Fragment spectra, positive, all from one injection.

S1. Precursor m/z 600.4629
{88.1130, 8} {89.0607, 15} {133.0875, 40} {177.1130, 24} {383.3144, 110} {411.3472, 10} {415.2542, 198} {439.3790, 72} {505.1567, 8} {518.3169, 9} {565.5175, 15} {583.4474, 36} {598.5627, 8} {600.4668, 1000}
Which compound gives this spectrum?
Composition C30H66NO10+; not identified further. Class: Organooxygen compounds. RT 992 s.
Assigned peaks: m/z 89.0607 C4H9O2+; m/z 177.1130 C8H17O4+; m/z 415.2542 C18H39O10+; m/z 439.3790 C27H51O4+; m/z 600.4668 C30H66NO10+ precursor

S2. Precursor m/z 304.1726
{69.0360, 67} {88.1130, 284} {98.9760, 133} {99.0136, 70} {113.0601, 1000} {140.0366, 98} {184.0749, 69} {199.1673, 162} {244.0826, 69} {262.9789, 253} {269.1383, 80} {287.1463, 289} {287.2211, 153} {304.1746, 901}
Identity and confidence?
Composition C14H26NO6+; not identified further. RT 1168 s.
Assigned peaks: m/z 113.0601 C6H9O2+; m/z 269.1383 C14H21O5+; m/z 304.1746 C14H26NO6+ precursor

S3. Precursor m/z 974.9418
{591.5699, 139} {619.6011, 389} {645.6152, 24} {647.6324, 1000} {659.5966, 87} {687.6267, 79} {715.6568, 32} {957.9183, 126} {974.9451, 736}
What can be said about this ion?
Best ion formula, uncertain: C63H124NO5+. RT 720 s.
Assigned peaks: m/z 591.5699 C39H75O3+; m/z 619.6011 C41H79O3+; m/z 647.6324 C43H83O3+; m/z 957.9183 C63H121O5+; m/z 974.9451 C63H124NO5+ precursor

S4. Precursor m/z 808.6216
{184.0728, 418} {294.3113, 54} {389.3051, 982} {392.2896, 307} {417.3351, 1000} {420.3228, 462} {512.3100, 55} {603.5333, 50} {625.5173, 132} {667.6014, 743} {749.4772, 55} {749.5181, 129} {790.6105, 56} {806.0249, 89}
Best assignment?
Composition C47H87NO7P+; not identified further. Class: Glycerophospholipids. RT 490 s.
Assigned peaks: m/z 184.0728 C5H15NO4P+; m/z 389.3051 C25H41O3+; m/z 392.2896 C20H43NO4P+; m/z 417.3351 C27H45O3+; m/z 420.3228 C22H47NO4P+; m/z 512.3100 C27H47NO6P+; m/z 603.5333 C39H71O4+; m/z 667.6014 C45H79O3+; m/z 790.6105 C47H85NO6P+

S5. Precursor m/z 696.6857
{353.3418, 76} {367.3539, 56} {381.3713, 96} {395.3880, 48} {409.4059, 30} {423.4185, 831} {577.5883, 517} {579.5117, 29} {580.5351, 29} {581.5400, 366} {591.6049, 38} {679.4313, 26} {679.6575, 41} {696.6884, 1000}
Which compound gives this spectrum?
Best ion formula, uncertain: C44H90NO4+. RT 623 s.
Assigned peaks: m/z 353.3418 C23H45O2+; m/z 381.3713 C25H49O2+; m/z 395.3880 C26H51O2+; m/z 423.4185 C28H55O2+; m/z 577.5883 C39H77O2+; m/z 591.6049 C40H79O2+; m/z 679.6575 C44H87O4+; m/z 696.6884 C44H90NO4+ precursor

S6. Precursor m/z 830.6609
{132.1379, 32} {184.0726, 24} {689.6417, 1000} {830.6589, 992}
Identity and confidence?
[M+H]+ of PE 42:1, C47H92NO8P (rule-based lipid annotation). RT 539 s.
Assigned peaks: m/z 689.6417 C45H85O4+; m/z 830.6589 C47H93NO8P+ precursor

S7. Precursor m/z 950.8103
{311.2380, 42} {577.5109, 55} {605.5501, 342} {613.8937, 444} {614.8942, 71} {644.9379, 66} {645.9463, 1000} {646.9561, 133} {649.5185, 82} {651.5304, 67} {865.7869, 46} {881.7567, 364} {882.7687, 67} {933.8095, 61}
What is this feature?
Level 3: TG 58:7 | C61H104O6 | [M+NH4]+. Sum composition; the individual chains are not resolved. RT 635 s.
Assigned peaks: m/z 311.2380 C22H31O+; m/z 605.5501 C39H73O4+; m/z 649.5185 C43H69O4+; m/z 651.5304 C43H71O4+; m/z 881.7567 C57H101O6+; m/z 882.7687 C60H100NO3+

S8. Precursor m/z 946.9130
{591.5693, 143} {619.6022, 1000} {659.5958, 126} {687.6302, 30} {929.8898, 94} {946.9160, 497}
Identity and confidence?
Ion C61H120NO5+, likely [M+NH4]+ of C61H116O5; structure open. Class: Glycerolipids. RT 698 s.
Assigned peaks: m/z 591.5693 C39H75O3+; m/z 619.6022 C41H79O3+; m/z 929.8898 C61H117O5+; m/z 946.9160 C61H120NO5+ precursor

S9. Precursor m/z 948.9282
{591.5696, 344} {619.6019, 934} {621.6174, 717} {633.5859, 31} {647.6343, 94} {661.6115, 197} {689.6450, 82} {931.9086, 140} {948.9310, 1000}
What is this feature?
Best ion formula, uncertain: C61H122NO5+. RT 723 s.
Assigned peaks: m/z 591.5696 C39H75O3+; m/z 619.6019 C41H79O3+; m/z 621.6174 C41H81O3+; m/z 647.6343 C43H83O3+; m/z 931.9086 C61H119O5+; m/z 948.9310 C61H122NO5+ precursor

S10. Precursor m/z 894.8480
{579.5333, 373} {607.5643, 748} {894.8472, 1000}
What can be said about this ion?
Ion C56H112NO6+, likely [M+NH4]+ of C56H108O6; structure open. Class: Glycerolipids. RT 668 s.
Assigned peaks: m/z 579.5333 C37H71O4+; m/z 607.5643 C39H75O4+; m/z 894.8472 C56H112NO6+ precursor

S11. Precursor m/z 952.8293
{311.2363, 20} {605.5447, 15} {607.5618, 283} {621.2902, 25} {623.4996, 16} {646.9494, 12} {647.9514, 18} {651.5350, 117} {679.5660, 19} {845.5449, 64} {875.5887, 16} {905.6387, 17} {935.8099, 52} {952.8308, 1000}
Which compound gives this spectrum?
Level 3: TG 58:6 | C61H106O6 | [M+NH4]+. RT 640 s.
Assigned peaks: m/z 311.2363 C22H31O+; m/z 607.5618 C39H75O4+; m/z 623.4996 C41H67O4+; m/z 651.5350 C43H71O4+; m/z 679.5660 C45H75O4+; m/z 935.8099 C61H107O6+; m/z 952.8308 C61H110NO6+ precursor

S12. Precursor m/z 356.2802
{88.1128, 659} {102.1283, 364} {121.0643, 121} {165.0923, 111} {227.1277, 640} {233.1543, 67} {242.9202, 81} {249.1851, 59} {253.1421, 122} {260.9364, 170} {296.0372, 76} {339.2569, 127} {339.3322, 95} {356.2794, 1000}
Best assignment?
Composition C20H38NO4+; not identified further. RT 734 s.
Assigned peaks: m/z 121.0643 C8H9O+; m/z 165.0923 C10H13O2+; m/z 227.1277 C12H19O4+; m/z 356.2794 C20H38NO4+ precursor

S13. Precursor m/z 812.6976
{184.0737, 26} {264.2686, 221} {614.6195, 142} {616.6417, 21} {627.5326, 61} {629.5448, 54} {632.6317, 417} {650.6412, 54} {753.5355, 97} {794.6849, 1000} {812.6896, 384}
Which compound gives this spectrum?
Ion C48H94NO8+, likely [M+H]+ of C48H93NO8; structure open. RT 501 s.
Assigned peaks: m/z 264.2686 C18H34N+; m/z 614.6195 C42H80NO+; m/z 632.6317 C42H82NO2+; m/z 650.6412 C42H84NO3+; m/z 794.6849 C48H92NO7+; m/z 812.6896 C48H94NO8+ precursor

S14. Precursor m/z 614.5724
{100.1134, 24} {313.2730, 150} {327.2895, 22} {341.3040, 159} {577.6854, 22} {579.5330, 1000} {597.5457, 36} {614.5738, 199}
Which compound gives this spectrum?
Best ion formula, uncertain: C37H76NO5+. RT 505 s.
Assigned peaks: m/z 313.2730 C19H37O3+; m/z 341.3040 C21H41O3+; m/z 579.5330 C37H71O4+; m/z 614.5738 C37H76NO5+ precursor

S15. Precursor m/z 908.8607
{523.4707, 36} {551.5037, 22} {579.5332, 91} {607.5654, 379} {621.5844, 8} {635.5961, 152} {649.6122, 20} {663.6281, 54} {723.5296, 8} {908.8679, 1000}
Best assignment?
Level 3: TG 54:0 | C57H110O6 | [M+NH4]+. RT 674 s.
Assigned peaks: m/z 523.4707 C33H63O4+; m/z 551.5037 C35H67O4+; m/z 579.5332 C37H71O4+; m/z 607.5654 C39H75O4+; m/z 635.5961 C41H79O4+; m/z 649.6122 C42H81O4+; m/z 663.6281 C43H83O4+; m/z 908.8679 C57H114NO6+ precursor

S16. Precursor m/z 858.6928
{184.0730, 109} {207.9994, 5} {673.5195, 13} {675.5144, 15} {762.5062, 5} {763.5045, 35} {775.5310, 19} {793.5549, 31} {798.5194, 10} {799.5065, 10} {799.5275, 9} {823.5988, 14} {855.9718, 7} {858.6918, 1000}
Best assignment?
Lipid: PC 41:1 (C49H96NO8P, [M+H]+). RT 547 s.
Assigned peaks: m/z 184.0730 C5H15NO4P+; m/z 207.9994 C5H7NO6P+; m/z 673.5195 C38H74O7P+; m/z 858.6918 C49H97NO8P+ precursor

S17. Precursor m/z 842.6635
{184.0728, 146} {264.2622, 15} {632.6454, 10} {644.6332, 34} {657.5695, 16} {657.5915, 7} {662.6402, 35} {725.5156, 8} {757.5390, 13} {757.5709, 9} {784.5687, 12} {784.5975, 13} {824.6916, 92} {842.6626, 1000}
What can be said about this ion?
Lipid: PC 40:2 (C48H92NO8P, [M+H]+). RT 506 s.
Assigned peaks: m/z 184.0728 C5H15NO4P+; m/z 644.6332 C43H82NO2+; m/z 657.5915 C40H82O4P+; m/z 757.5709 C43H82O8P+; m/z 842.6626 C48H93NO8P+ precursor

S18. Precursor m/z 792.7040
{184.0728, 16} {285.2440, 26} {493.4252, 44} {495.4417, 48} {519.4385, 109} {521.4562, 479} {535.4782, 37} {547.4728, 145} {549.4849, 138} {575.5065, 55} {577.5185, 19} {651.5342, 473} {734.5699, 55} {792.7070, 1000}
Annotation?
Level 3: TG 46:2 | C49H90O6 | [M+NH4]+. RT 592 s.
Assigned peaks: m/z 285.2440 C17H33O3+; m/z 493.4252 C31H57O4+; m/z 495.4417 C31H59O4+; m/z 519.4385 C33H59O4+; m/z 521.4562 C33H61O4+; m/z 547.4728 C35H63O4+; m/z 549.4849 C35H65O4+; m/z 575.5065 C37H67O4+; m/z 577.5185 C37H69O4+; m/z 792.7070 C49H94NO6+ precursor

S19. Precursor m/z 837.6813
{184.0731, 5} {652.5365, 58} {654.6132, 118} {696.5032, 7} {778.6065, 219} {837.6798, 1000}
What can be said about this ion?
Ion C47H95N2NaO6P+, likely [M+Na]+ of C47H95N2O6P; structure open. RT 512 s.
Assigned peaks: m/z 778.6065 C44H86NNaO6P+; m/z 837.6798 C47H95N2NaO6P+ precursor

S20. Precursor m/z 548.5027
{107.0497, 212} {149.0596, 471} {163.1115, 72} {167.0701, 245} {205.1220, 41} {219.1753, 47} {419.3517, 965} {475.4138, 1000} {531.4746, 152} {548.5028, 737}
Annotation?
Composition C35H66NO3+; not identified further. Class: Fatty Acyls. RT 489 s.
Assigned peaks: m/z 107.0497 C7H7O+; m/z 149.0596 C9H9O2+; m/z 163.1115 C11H15O+; m/z 167.0701 C9H11O3+; m/z 205.1220 C13H17O2+; m/z 219.1753 C15H23O+; m/z 419.3517 C27H47O3+; m/z 475.4138 C31H55O3+; m/z 531.4746 C35H63O3+; m/z 548.5028 C35H66NO3+ precursor

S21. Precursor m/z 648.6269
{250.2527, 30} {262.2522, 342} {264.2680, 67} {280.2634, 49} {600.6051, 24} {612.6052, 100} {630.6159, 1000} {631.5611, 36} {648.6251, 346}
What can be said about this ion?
Ion C42H82NO3+, likely [M+H]+ of C42H81NO3; structure open. Class: Sphingolipids. RT 511 s.
Assigned peaks: m/z 262.2522 C18H32N+; m/z 264.2680 C18H34N+; m/z 280.2634 C18H34NO+; m/z 612.6052 C42H78NO+; m/z 630.6159 C42H80NO2+; m/z 648.6251 C42H82NO3+ precursor

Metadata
Run type: pooled QC
Project: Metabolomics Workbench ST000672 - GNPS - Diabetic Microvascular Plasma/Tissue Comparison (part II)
